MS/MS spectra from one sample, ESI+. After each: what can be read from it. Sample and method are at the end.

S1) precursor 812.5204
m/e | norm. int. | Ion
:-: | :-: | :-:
86.0965 | 3 | 
137.8689 | 2 | 
146.9820 | 7 | C2H5NaO4P+
184.0524 | 5 | 
184.0732 | 100 | 
185.0773 | 3 | 
227.9383 | 2 | 
552.8235 | 2 | 
629.4518 | 15 | 
645.7210 | 2 | 
Result: Ion formula C45H76NNaO8P+; adduct and structure open. Class: Glycerophospholipids. RT 7.5 min. Energy setting: 30.

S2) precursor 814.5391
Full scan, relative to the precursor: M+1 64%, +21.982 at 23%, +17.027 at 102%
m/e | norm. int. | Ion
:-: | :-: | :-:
86.0966 | 5 | C5H12N+
91.0542 | 5 | C7H7+
93.0699 | 6 | C7H9+
95.0857 | 5 | C7H11+
105.0698 | 6 | C8H9+
107.0852 | 5 | C8H11+
109.8592 | 3 | 
117.0703 | 4 | 
119.0855 | 6 | C9H11+
131.0854 | 6 | C10H11+
133.1013 | 3 | 
135.1181 | 3 | 
146.9826 | 3 | 
147.9857 | 2 | 
161.1329 | 6 | C12H17+
170.0579 | 17 | C4H13NO4P+
184.0731 | 100 | C5H15NO4P+
185.0764 | 3 | 
201.1628 | 3 | 
361.2725 | 13 | C23H37O3+
361.3973 | 3 | 
645.4896 | 23 | C46H63NO+•
Result: Likely formula C47H76NO8P ([M+H]+, ion C47H77NO8P+). Class: Glycerophospholipids. RT 7.5 min. Energy setting: 30.
Possible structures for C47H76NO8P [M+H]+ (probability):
- CCC=CCC=CCC=CCC=CCC=CCCCC(=O)OC(COC(=O)CCCCCCC=CCC=CCC=CCC=CCC)COP(=O)(O)OCCN(C)C (30%)
- something else (70%)

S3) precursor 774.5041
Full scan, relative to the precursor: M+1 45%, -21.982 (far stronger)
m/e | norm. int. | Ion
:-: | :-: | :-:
87.0670 | 12 | 
93.0693 | 12 | C7H9+
123.1174 | 12 | C9H15+
139.9859 | 9 | 
146.9818 | 30 | C2H5NaO4P+
170.0576 | 20 | 
184.0730 | 100 | 
282.2313 | 11 | 
323.2591 | 21 | 
382.7889 | 10 | 
593.4478 | 27 | 
607.4761 | 33 | 
706.6237 | 12 | 
Result: Ion formula C42H74NNaO8P+; adduct and structure open. Class: Glycerophospholipids. Another ion of the same compound would help confirm this. RT 7.5 min. Energy setting: 30.

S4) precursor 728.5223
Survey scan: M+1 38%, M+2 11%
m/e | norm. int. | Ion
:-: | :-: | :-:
86.0966 | 3 | 
124.9996 | 1 | 
184.0732 | 100 | C5H15NO4P+
185.0773 | 1 | 
728.5181 | 2 | C40H75NO8P+ precursor
Result: Lipid PC 32:3 (C40H74NO8P, [M+H]+); chains and positions are not fixed. RT 7.5 min. Energy setting: 30.

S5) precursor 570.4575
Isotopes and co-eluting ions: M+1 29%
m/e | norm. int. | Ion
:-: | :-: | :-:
87.9369 | 21 | 
89.0159 | 22 | 
89.0594 | 74 | C4H9O2+
133.0862 | 100 | C6H13O3+
177.1125 | 37 | C8H17O4+
203.0205 | 24 | 
Result: Likely formula C29H60O9 ([M+NH4]+, ion C29H64NO9+). Class: Organooxygen compounds. RT 7.6 min. Energy setting: 30.
Possible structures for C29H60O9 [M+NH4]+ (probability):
- CCCCCCCCCCCC(C)OCCOCCOCCOCCOCCOCCOCCOCCO (26%)
- CCCCCCCCCCCCCOCCOCCOCCOCCOCCOCCOCCOCCO (14%)
- CCCCCCCCCCC(CC)OCCOCCOCCOCCOCCOCCOCCOCCO (in silico) (4%)
- CCCCCCC(CCCCCC)OCCOCCOCCOCCOCCOCCOCCOCCO (in silico) (3%)
- something else (53%)

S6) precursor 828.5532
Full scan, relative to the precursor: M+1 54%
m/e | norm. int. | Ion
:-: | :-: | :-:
124.9996 | 2 | 
184.0733 | 100 | C5H15NO4P+
Result: Likely formula C48H78NO8P ([M+H]+, ion C48H79NO8P+). Class: Glycerophospholipids. RT 7.6 min. Energy setting: 30.

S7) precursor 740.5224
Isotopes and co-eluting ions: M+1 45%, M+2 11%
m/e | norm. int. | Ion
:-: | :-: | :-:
86.0963 | 3 | 
124.9996 | 1 | 
184.0733 | 100 | C5H15NO4P+
740.5229 | 2 | C41H75NO8P+ precursor
Result: Best ion formula, uncertain: C41H75NO8P+. RT 7.6 min. Energy setting: 30.

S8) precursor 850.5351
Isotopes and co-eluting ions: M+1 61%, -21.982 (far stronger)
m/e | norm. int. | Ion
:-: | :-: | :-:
91.0539 | 2 | 
93.0699 | 1 | 
105.0692 | 2 | 
117.0696 | 1 | 
119.0854 | 2 | 
131.0859 | 1 | 
133.1007 | 1 | 
146.9816 | 43 | C2H5NaO4P+
184.0735 | 4 | 
359.2566 | 1 | 
361.2732 | 2 | 
487.2209 | 2 | 
489.2398 | 3 | 
526.3270 | 1 | 
645.4888 | 6 | 
667.4697 | 100 | 
668.4722 | 7 | 
791.4618 | 19 | C45H69NaO8P+
792.4659 | 1 | 
850.5359 | 9 | C48H78NNaO8P+ precursor
Result: Likely formula C48H78NO8P ([M+Na]+, ion C48H78NNaO8P+). RT 7.6 min. Energy setting: 30.

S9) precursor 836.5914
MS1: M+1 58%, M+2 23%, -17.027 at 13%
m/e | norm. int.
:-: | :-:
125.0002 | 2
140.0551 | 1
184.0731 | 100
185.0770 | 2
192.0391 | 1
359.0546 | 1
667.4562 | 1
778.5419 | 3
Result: Unknown. RT 7.6 min. Energy setting: 30.

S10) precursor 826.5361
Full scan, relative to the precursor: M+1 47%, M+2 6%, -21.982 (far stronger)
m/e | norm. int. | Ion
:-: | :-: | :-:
93.0697 | 3 | 
109.1406 | 2 | 
115.9777 | 2 | 
146.9817 | 61 | C2H5NaO4P+
184.0731 | 100 | 
242.2285 | 2 | 
463.2234 | 2 | 
489.2376 | 3 | 
617.4553 | 2 | 
621.4867 | 12 | C41H65O4+
643.3615 | 1 | 
643.4693 | 74 | 
644.4760 | 7 | C37H68NNaO4P+
767.4576 | 23 | 
826.5366 | 11 | C46H78NNaO8P+ precursor
Result: Ion formula C46H78NNaO8P+; adduct and structure open. Class: Glycerophospholipids. RT 7.6 min. Energy setting: 30.

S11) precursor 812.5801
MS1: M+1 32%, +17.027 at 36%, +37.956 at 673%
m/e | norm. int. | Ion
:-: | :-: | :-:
86.0964 | 4 | C5H12N+
184.0732 | 100 | C5H15NO4P+
185.0766 | 2 | 
271.8669 | 2 | 
812.5828 | 5 | C45H83NO9P+ precursor
Result: Best ion formula, uncertain: C45H83NO9P+. RT 7.6 min. Energy setting: 30.

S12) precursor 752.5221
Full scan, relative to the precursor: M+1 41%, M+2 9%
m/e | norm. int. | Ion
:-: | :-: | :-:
86.0961 | 3 | 
124.9997 | 1 | 
184.0732 | 100 | C5H15NO4P+
185.0760 | 1 | 
Result: Likely formula C42H74NO8P ([M+H]+, ion C42H75NO8P+). Class: Glycerophospholipids. RT 7.6 min. Energy setting: 30.

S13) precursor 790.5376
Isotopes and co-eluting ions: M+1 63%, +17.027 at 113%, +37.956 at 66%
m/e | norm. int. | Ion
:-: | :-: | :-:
86.0963 | 4 | 
123.1259 | 1 | 
144.0885 | 1 | 
146.9818 | 3 | 
184.0425 | 2 | 
184.0731 | 100 | C5H15NO4P+
185.0771 | 4 | 
246.1793 | 1 | 
310.2486 | 1 | 
422.7559 | 1 | 
478.2060 | 1 | 
667.4705 | 4 | 
Result: Best ion formula, uncertain: C45H77NO8P+. RT 7.6 min. Energy setting: 30.

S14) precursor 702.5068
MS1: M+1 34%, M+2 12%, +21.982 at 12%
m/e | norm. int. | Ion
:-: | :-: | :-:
89.0596 | 13 | 
103.9727 | 5 | 
118.9737 | 4 | 
120.1264 | 5 | 
133.0863 | 9 | 
137.9940 | 5 | C2H5NO4P+
171.8638 | 4 | 
184.0732 | 100 | C5H15NO4P+
406.3533 | 5 | 
422.7442 | 4 | 
Result: phosphatidylcholine; PC 30:2; C38H72NO8P; [M+H]+. RT 7.6 min. Energy setting: 30.

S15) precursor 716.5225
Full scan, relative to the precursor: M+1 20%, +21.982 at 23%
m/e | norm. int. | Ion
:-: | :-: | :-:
86.0966 | 4 | 
89.0597 | 2 | 
133.0857 | 2 | 
183.7771 | 1 | 
184.0422 | 2 | 
184.0732 | 100 | C5H15NO4P+
358.2054 | 1 | 
507.6012 | 1 | 
Result: Ion formula C39H75NO8P+; adduct and structure open. Class: Glycerophospholipids. RT 7.6 min. Energy setting: 30.

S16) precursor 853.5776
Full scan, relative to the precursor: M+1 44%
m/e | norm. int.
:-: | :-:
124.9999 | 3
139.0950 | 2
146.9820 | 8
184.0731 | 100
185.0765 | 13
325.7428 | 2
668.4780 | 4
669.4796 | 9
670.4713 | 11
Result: Unknown. RT 7.6 min. Energy setting: 30.

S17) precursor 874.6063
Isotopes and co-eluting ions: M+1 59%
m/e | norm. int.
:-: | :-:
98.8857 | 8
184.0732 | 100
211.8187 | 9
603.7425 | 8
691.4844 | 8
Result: Not annotated. RT 7.6 min. Energy setting: 30.

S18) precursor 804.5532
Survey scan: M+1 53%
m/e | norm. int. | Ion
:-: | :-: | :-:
86.0963 | 4 | 
124.9996 | 2 | 
184.0734 | 100 | C5H15NO4P+
185.0764 | 1 | 
804.5541 | 1 | C46H79NO8P+ precursor
Result: Lipid PC 38:7 (C46H78NO8P, [M+H]+); chains and positions are not fixed. RT 7.6 min. Energy setting: 30.

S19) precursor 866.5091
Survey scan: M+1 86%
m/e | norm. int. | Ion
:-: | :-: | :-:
162.9551 | 100 | C2H5KO4P+
175.7923 | 14 | 
184.0736 | 58 | 
189.8287 | 17 | 
270.3394 | 17 | 
683.4537 | 23 | C40H69KO4P+
807.4396 | 51 | 
Result: Lipid PC 40:9 (C48H78NO8P, [M+K]+); chains and positions are not fixed. Another ion of the same compound would help confirm this. RT 7.6 min. Energy setting: 30.

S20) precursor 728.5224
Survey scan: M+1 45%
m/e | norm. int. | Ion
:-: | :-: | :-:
86.0963 | 3 | 
124.9997 | 1 | 
184.0734 | 100 | C5H15NO4P+
185.0764 | 1 | 
728.5209 | 1 | C40H75NO8P+ precursor
Result: Lipid PC 32:3 (C40H74NO8P, [M+H]+); chains and positions are not fixed. RT 7.6 min. Energy setting: 30.

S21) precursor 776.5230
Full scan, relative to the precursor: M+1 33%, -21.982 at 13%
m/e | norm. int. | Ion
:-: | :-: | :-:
87.9840 | 20 | 
131.0872 | 18 | 
184.0735 | 100 | C5H15NO4P+
211.1763 | 18 | 
363.2878 | 30 | C23H39O3+
382.9846 | 19 | 
647.5043 | 36 | C39H70NO4P+•
Result: PC 36:7, C44H74NO8P, [M+H]+; phosphatidylcholine by its class-specific fragments. Only the total of carbons and double bonds is known. RT 7.6 min. Energy setting: 30.

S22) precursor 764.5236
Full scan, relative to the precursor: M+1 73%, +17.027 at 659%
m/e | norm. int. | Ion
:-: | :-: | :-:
86.0957 | 5 | C5H12N+
120.9169 | 5 | 
170.0585 | 9 | 
179.8192 | 5 | 
184.0730 | 100 | C5H15NO4P+
595.4697 | 9 | 
Result: Ion formula C43H75NO8P+; adduct and structure open. Class: Glycerophospholipids. RT 7.6 min. Energy setting: 30.

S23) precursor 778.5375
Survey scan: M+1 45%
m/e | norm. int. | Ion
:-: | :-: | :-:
86.0963 | 3 | 
124.9996 | 2 | 
184.0734 | 100 | C5H15NO4P+
185.0764 | 1 | 
778.5373 | 1 | C44H77NO8P+ precursor
Result: Likely formula C44H76NO8P ([M+H]+, ion C44H77NO8P+). Class: Glycerophospholipids. RT 7.7 min. Energy setting: 30.

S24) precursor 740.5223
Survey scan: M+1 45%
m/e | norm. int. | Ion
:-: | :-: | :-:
86.0962 | 3 | 
124.9991 | 1 | 
184.0732 | 100 | C5H15NO4P+
740.5208 | 1 | C41H75NO8P+ precursor
Result: Best ion formula, uncertain: C41H75NO8P+. RT 7.7 min. Energy setting: 30.

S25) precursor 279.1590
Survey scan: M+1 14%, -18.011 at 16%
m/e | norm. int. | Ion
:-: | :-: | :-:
75.0408 | 5 | 
149.0232 | 100 | C8H5O3+
159.1811 | 5 | 
Result: Ion formula C16H23O4+; adduct and structure open. Class: Benzene and substituted derivatives. RT 7.7 min. Energy setting: 30.
Possible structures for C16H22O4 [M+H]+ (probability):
- Dibutyl phthalate, CCCCOC(=O)c1ccccc1C(=O)OCCCC (26%)
- Diisobutyl phthalate, CC(C)COC(=O)c1ccccc1C(=O)OCC(C)C (6%)
- Octyl hydrogen phthalate, CCCCCCCCOC(=O)c1ccccc1C(=O)O (5%)
- something else (63%)

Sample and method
Instrument: Thermo Orbitrap ID-X Tribrid
Method: positive mode lipidomics, C18
Run type: pooled QC
This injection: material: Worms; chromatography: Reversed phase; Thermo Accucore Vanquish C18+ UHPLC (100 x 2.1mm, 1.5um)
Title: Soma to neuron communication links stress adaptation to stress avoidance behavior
